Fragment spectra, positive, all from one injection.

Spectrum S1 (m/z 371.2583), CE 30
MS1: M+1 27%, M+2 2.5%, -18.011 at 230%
Mz 81.070 Int 7 C6H9+ | Mz 93.070 Int 9 C7H9+
Mz 95.085 Int 9 C7H11+ | Mz 157.101 Int 10 C12H13+
Mz 159.117 Int 8 C12H15+ | Mz 197.132 Int 12 C15H17+ (loss of C9H18O3)
Mz 209.132 Int 8 C16H17+ (loss of C8H18O3) | Mz 211.148 Int 10 C16H19+ (loss of C8H16O3)
Mz 227.143 Int 10 C16H19O+ (loss of C8H16O2) | Mz 317.226 Int 12 C24H29+ (loss of 3 H2O)
Mz 335.237 Int 47 C24H31O+ (loss of 2 H2O) | Mz 353.247 Int 85 C24H33O2+ (loss of H2O)
Mz 354.251 Int 9 | Mz 371.258 Int 100 precursor
Composition C24H35O3+; not identified further. Class: Steroids and steroid derivatives. Retention time: 11.8 min.

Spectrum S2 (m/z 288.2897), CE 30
Mz 57.071 Int 17 C4H9+ | Mz 71.086 Int 12 C5H11+
Mz 74.061 Int 14 | Mz 88.076 Int 49
Mz 102.055 Int 21 | Mz 106.086 Int 24
Mz 116.071 Int 46 | Mz 120.066 Int 6
Mz 208.883 Int 8 | Mz 226.894 Int 17
Mz 242.248 Int 24 C15H32NO+ (loss of C2H6O) | Mz 264.873 Int 9
Mz 282.884 Int 8 | Mz 288.290 Int 100 precursor
Composition C17H38NO2+; not identified further. Retention time: 12.1 min.

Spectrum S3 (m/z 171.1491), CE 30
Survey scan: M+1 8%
Mz 55.055 Int 8 C4H7+ (loss of C5H12N2O) | Mz 69.070 Int 13 C5H9+ (loss of C4H10N2O)
Mz 72.045 Int 72 C3H6NO+ (loss of C6H13N) | Mz 83.086 Int 23 C6H11+ (loss of C3H8N2O)
Mz 89.071 Int 94 C3H9N2O+ (loss of C6H10) | Mz 125.132 Int 2
Mz 148.977 Int 5 | Mz 171.149 Int 100 precursor
Likely formula C9H18N2O ([M+H]+, ion C9H19N2O+). Retention time: 11.3 min.
Ranked candidates for C9H18N2O [M+H]+: 3-Cyclohexyl-1,1-dimethylurea, CN(C)C(=O)NC1CCCCC1 (0.28) | none of these (0.72)

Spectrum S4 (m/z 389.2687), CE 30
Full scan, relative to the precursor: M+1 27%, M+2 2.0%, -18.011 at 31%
Mz 95.085 Int 17 C7H11+ | Mz 145.101 Int 10 C11H13+
Mz 157.101 Int 11 C12H13+ | Mz 209.132 Int 13 C16H17+ (loss of C8H20O4)
Mz 227.143 Int 13 C16H19O+ (loss of C8H18O3) | Mz 235.148 Int 12
Mz 245.153 Int 18 C16H21O2+ (loss of C8H16O2) | Mz 253.158 Int 13
Mz 271.169 Int 19 C18H23O2+ (loss of C6H14O2) | Mz 317.226 Int 20 C24H29+ (loss of H8O4)
Mz 335.237 Int 62 C24H31O+ (loss of 3 H2O) | Mz 353.247 Int 100 C24H33O2+ (loss of 2 H2O)
Mz 371.258 Int 50 C24H35O3+ (loss of H2O) | Mz 389.268 Int 48 precursor
Composition C24H37O4+; not identified further. Class: Steroids and steroid derivatives. Retention time: 11.8 min.

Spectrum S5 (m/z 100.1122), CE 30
Mz 55.055 Int 80 C4H7+ (loss of C2H7N) | Mz 56.050 Int 86 C3H6N+ (loss of C3H8)
Mz 59.931 Int 10 | Mz 72.081 Int 10 C4H10N+ (loss of C2H4)
Mz 82.065 Int 28 | Mz 83.086 Int 100 C6H11+ (loss of NH3)
Mz 88.004 Int 8 | Mz 89.002 Int 8
Mz 97.010 Int 11 | Mz 100.112 Int 27 precursor
Likely formula C6H13N ([M+H]+, ion C6H14N+). Class: Organonitrogen compounds. Retention time: 11.8 min.
Ranked candidates for C6H13N [M+H]+: Cyclohexylamine, NC1CCCCC1 (0.29) | none of these (0.71)

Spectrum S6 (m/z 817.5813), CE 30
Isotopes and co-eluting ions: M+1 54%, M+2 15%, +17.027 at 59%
Mz 107.085 Int 5 C8H11+ | Mz 119.085 Int 5 C9H11+
Mz 145.101 Int 7 C11H13+ | Mz 147.117 Int 5 C11H15+
Mz 159.117 Int 7 C12H15+ | Mz 199.148 Int 6 C15H19+
Mz 213.163 Int 10 C16H21+ | Mz 227.179 Int 5 C17H23+
Mz 245.153 Int 7 C16H21O2+ | Mz 337.252 Int 6 C24H33O+
Mz 355.263 Int 100 C24H35O2+ | Mz 356.266 Int 14
Mz 373.273 Int 58 C24H37O3+ | Mz 374.276 Int 10
Composition C48H81O10+; not identified further. Class: Steroids and steroid derivatives. Retention time: 12.2 min.
Ranked candidates for C24H40O5 [2M+H]+: Muricholic acid, CC(CCC(=O)O)C1CCC2C3C(O)C(O)C4CC(O)CCC4(C)C3CCC12C (0.30) | none of these (0.70)

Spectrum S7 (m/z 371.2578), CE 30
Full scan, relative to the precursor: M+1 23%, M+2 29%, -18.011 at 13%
Mz 95.085 Int 3 C7H11+ | Mz 101.060 Int 4 C5H9O2+
Mz 107.085 Int 4 C8H11+ | Mz 145.101 Int 5 C11H13+
Mz 157.101 Int 4 C12H13+ | Mz 159.117 Int 6 C12H15+
Mz 185.132 Int 3 C14H17+ (loss of C10H18O3) | Mz 197.132 Int 4 C15H17+ (loss of C9H18O3)
Mz 211.148 Int 4 C16H19+ (loss of C8H16O3) | Mz 245.153 Int 3 C16H21O2+ (loss of C8H14O)
Mz 259.169 Int 4 C17H23O2+ (loss of C7H12O) | Mz 335.237 Int 8 C24H31O+ (loss of 2 H2O)
Mz 353.247 Int 26 C24H33O2+ (loss of H2O) | Mz 371.258 Int 100 precursor
Composition C24H35O3+; not identified further. Class: Steroids and steroid derivatives. Possibly formed in the source. Retention time: 12.2 min.

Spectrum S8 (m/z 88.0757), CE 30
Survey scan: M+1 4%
Mz 53.039 Int 6 C4H5+ (loss of H2O + NH3) | Mz 61.029 Int 21
Mz 67.988 Int 3 | Mz 67.992 Int 3
Mz 70.066 Int 100 C4H8N+ (loss of H2O) | Mz 71.050 Int 13 C4H7O+ (loss of NH3)
Mz 86.007 Int 3 | Mz 88.076 Int 51 precursor
Likely formula C4H9NO ([M+H]+, ion C4H10NO+). Retention time: 11.1 min.
Ranked candidates for C4H9NO [M+H]+: 3-iminobutan-2-ol, CC(=N)C(C)O (0.13) | 4-iminobutan-2-ol, CC(O)CC=N (0.08) | 4-iminobutan-1-ol, N=CCCCO (0.05) | none of these (0.74)

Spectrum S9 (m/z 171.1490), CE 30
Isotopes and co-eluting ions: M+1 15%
Mz 55.055 Int 9 C4H7+ (loss of C5H12N2O) | Mz 57.071 Int 2
Mz 69.070 Int 15 C5H9+ (loss of C4H10N2O) | Mz 72.045 Int 68 C3H6NO+ (loss of C6H13N)
Mz 83.086 Int 22 C6H11+ (loss of C3H8N2O) | Mz 89.071 Int 92 C3H9N2O+ (loss of C6H10)
Mz 125.132 Int 2 | Mz 125.961 Int 4
Mz 130.966 Int 4 | Mz 148.977 Int 9
Mz 166.987 Int 2 | Mz 171.149 Int 100 precursor
Likely formula C9H18N2O ([M+H]+, ion C9H19N2O+). Retention time: 12.8 min.
Ranked candidates for C9H18N2O [M+H]+: 3-Cyclohexyl-1,1-dimethylurea, CN(C)C(=O)NC1CCCCC1 (0.28) | none of these (0.72)

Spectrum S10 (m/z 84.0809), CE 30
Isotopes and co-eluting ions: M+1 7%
Mz 55.055 Int 5 C4H7+ (loss of CH3N) | Mz 56.050 Int 47 C3H6N+ (loss of C2H4)
Mz 67.055 Int 6 C5H7+ (loss of NH3) | Mz 84.081 Int 100 precursor
Composition C5H10N+; not identified further. Retention time: 11.2 min.
Ranked candidates: Prolinol, OCC1CCCN1 as [M+H-H2O]+ (0.21) | piperidin-3-ol, OC1CCCNC1 as [M+H-H2O]+ (0.10) | Tetrahydropyridine, C1=CNCCC1 as [M+H]+ (0.05) | none of these (0.64)

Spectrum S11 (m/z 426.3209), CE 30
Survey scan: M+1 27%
Mz 107.085 Int 5 C8H11+ | Mz 145.101 Int 6 C11H13+
Mz 147.117 Int 5 C11H15+ | Mz 159.117 Int 7 C12H15+
Mz 199.148 Int 6 C15H19+ | Mz 213.164 Int 9 C16H21+
Mz 227.179 Int 4 C17H23+ (loss of C7H21NO5) | Mz 245.154 Int 7
Mz 337.252 Int 6 C24H33O+ (loss of H11NO4) | Mz 355.263 Int 100 C24H35O2+ (loss of H9NO3)
Mz 356.266 Int 10 | Mz 373.273 Int 48 C24H37O3+ (loss of 2 H2O + NH3)
Mz 374.277 Int 5 | Mz 426.321 Int 6 precursor
[M+NH4]+, C24H40O5, CC(CCC(=O)O)C1CCC2C3C(O)CC4CC(O)CCC4(C)C3CC(O)C12C, cholic acid [level 2]. Compound class: Lipids and lipid-like molecules / Steroids and steroid derivatives. Retention time: 12.2 min.

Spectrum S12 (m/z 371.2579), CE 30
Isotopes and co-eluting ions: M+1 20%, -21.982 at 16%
Mz 93.070 Int 5 C7H9+ | Mz 95.085 Int 5 C7H11+
Mz 111.080 Int 6 C7H11O+ | Mz 145.101 Int 5 C11H13+
Mz 157.101 Int 5 C12H13+ | Mz 159.117 Int 6 C12H15+
Mz 211.148 Int 6 C16H19+ (loss of C8H16O3) | Mz 227.143 Int 7 C16H19O+ (loss of C8H16O2)
Mz 229.159 Int 9 C16H21O+ (loss of C8H14O2) | Mz 261.185 Int 4 C17H25O2+ (loss of C7H10O)
Mz 335.237 Int 14 C24H31O+ (loss of 2 H2O) | Mz 353.247 Int 43 C24H33O2+ (loss of H2O)
Mz 354.252 Int 4 | Mz 371.258 Int 100 precursor
Composition C24H35O3+; not identified further. Class: Steroids and steroid derivatives. Retention time: 11.3 min.

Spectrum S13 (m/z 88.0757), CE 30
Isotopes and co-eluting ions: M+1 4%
Mz 53.039 Int 5 C4H5+ (loss of H2O + NH3) | Mz 61.029 Int 25
Mz 70.066 Int 100 C4H8N+ (loss of H2O) | Mz 71.013 Int 2
Mz 71.050 Int 12 C4H7O+ (loss of NH3) | Mz 72.045 Int 2
Mz 74.998 Int 2 | Mz 86.006 Int 6
Mz 88.076 Int 58 precursor
Likely formula C4H9NO ([M+H]+, ion C4H10NO+). Retention time: 11.4 min.

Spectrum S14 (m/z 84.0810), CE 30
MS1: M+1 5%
Mz 56.050 Int 51 C3H6N+ (loss of C2H4) | Mz 67.055 Int 6 C5H7+ (loss of NH3)
Mz 80.061 Int 4 | Mz 84.081 Int 100 precursor
Composition C5H10N+; not identified further. Retention time: 11.4 min.
Ranked candidates for C5H9N [M+H]+: 2-ethylidenecyclopropan-1-amine, CC=C1CC1N (0.12) | 1,2,3,6-Tetrahydropyridine, C1=CCNCC1 (0.07) | 2-Methylbutyronitrile, CCC(C)C#N (0.06) | none of these (0.75)

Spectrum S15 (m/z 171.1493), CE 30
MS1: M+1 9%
Mz 55.055 Int 7 C4H7+ (loss of C5H12N2O) | Mz 69.070 Int 12 C5H9+ (loss of C4H10N2O)
Mz 72.045 Int 68 C3H6NO+ (loss of C6H13N) | Mz 73.065 Int 2
Mz 83.086 Int 19 C6H11+ (loss of C3H8N2O) | Mz 89.071 Int 89 C3H9N2O+ (loss of C6H10)
Mz 117.899 Int 2 | Mz 125.132 Int 3
Mz 125.961 Int 2 | Mz 130.966 Int 3
Mz 148.977 Int 6 | Mz 171.149 Int 100 precursor
Likely formula C9H18N2O ([M+H]+, ion C9H19N2O+). Retention time: 11.9 min.
Ranked candidates for C9H18N2O [M+H]+: 3-Cyclohexyl-1,1-dimethylurea, CN(C)C(=O)NC1CCCCC1 (0.28) | none of these (0.72)

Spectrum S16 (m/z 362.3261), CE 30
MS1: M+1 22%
Mz 57.070 Int 2 C4H9+ | Mz 70.066 Int 7 C4H8N+
Mz 71.086 Int 1 C5H11+ | Mz 84.081 Int 1 C5H10N+
Mz 86.096 Int 1 C5H12N+ | Mz 88.076 Int 4 C4H10NO+
Mz 102.091 Int 2 C5H12NO+ | Mz 132.102 Int 5 C6H14NO2+
Mz 146.118 Int 6 C7H16NO2+ | Mz 212.237 Int 1 C14H30N+ (loss of C6H14O4)
Mz 256.263 Int 14 C16H34NO+ (loss of C4H10O3) | Mz 300.290 Int 30 C18H38NO2+ (loss of C2H6O2)
Mz 301.294 Int 2 | Mz 362.326 Int 100 precursor
Composition C20H44NO4+; not identified further. Class: Organonitrogen compounds. Retention time: 12.2 min.

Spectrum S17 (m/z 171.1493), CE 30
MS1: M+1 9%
Mz 55.055 Int 6 C4H7+ (loss of C5H12N2O) | Mz 69.070 Int 13 C5H9+ (loss of C4H10N2O)
Mz 69.074 Int 3 | Mz 72.045 Int 77 C3H6NO+ (loss of C6H13N)
Mz 83.086 Int 27 C6H11+ (loss of C3H8N2O) | Mz 89.071 Int 100 C3H9N2O+ (loss of C6H10)
Mz 125.133 Int 3 | Mz 130.966 Int 2
Mz 148.977 Int 6 | Mz 171.149 Int 95 precursor
Likely formula C9H18N2O ([M+H]+, ion C9H19N2O+). Retention time: 11.6 min.
Ranked candidates for C9H18N2O [M+H]+: 3-Cyclohexyl-1,1-dimethylurea, CN(C)C(=O)NC1CCCCC1 (0.28) | none of these (0.72)

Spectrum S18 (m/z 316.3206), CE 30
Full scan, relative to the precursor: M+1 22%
Mz 57.070 Int 4 C4H9+ | Mz 70.066 Int 5
Mz 71.086 Int 3 C5H11+ | Mz 79.078 Int 1
Mz 85.101 Int 2 C6H13+ | Mz 88.076 Int 11
Mz 102.091 Int 1 | Mz 106.086 Int 13
Mz 298.310 Int 3 C19H40NO+ (loss of H2O) | Mz 316.321 Int 100 precursor
Composition C19H42NO2+; not identified further. Retention time: 12.8 min.

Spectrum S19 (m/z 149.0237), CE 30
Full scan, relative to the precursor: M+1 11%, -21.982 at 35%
Mz 65.039 Int 26 C5H5+ (loss of C3O3) | Mz 67.935 Int 3
Mz 81.070 Int 4 | Mz 93.034 Int 4 C6H5O+ (loss of C2O2)
Mz 95.049 Int 4 | Mz 121.028 Int 19 C7H5O2+ (loss of CO)
Mz 121.036 Int 3 | Mz 121.040 Int 3
Mz 121.065 Int 6 | Mz 121.101 Int 4
Mz 139.039 Int 15 | Mz 140.951 Int 4
Mz 149.023 Int 100 precursor
Composition C8H5O3+; not identified further. Retention time: 11.7 min.

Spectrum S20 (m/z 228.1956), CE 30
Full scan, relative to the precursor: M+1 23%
Mz 55.055 Int 18 C4H7+ (loss of C9H19NO2) | Mz 67.055 Int 30 C5H7+ (loss of C8H19NO2)
Mz 69.070 Int 27 C5H9+ (loss of C8H17NO2) | Mz 81.070 Int 43 C6H9+ (loss of C7H17NO2)
Mz 83.086 Int 44 C6H11+ (loss of C7H15NO2) | Mz 95.085 Int 100 C7H11+ (loss of C6H15NO2)
Mz 97.101 Int 31 C7H13+ (loss of C6H13NO2) | Mz 109.101 Int 60 C8H13+ (loss of C5H13NO2)
Mz 111.080 Int 12 C7H11O+ (loss of C6H15NO) | Mz 119.085 Int 13 C9H11+ (loss of C4H15NO2)
Mz 133.101 Int 15 | Mz 151.148 Int 10 C11H19+ (loss of C2H7NO2)
Mz 175.148 Int 52 C13H19+ (loss of 2 H2O + NH3) | Mz 193.158 Int 25 C13H21O+ (loss of H2O + NH3)
Composition C13H26NO2+; not identified further. Class: Fatty Acyls. Retention time: 12.1 min.

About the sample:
Mass spectrometer: Thermo Scientific Q Exactive Plus
Accession: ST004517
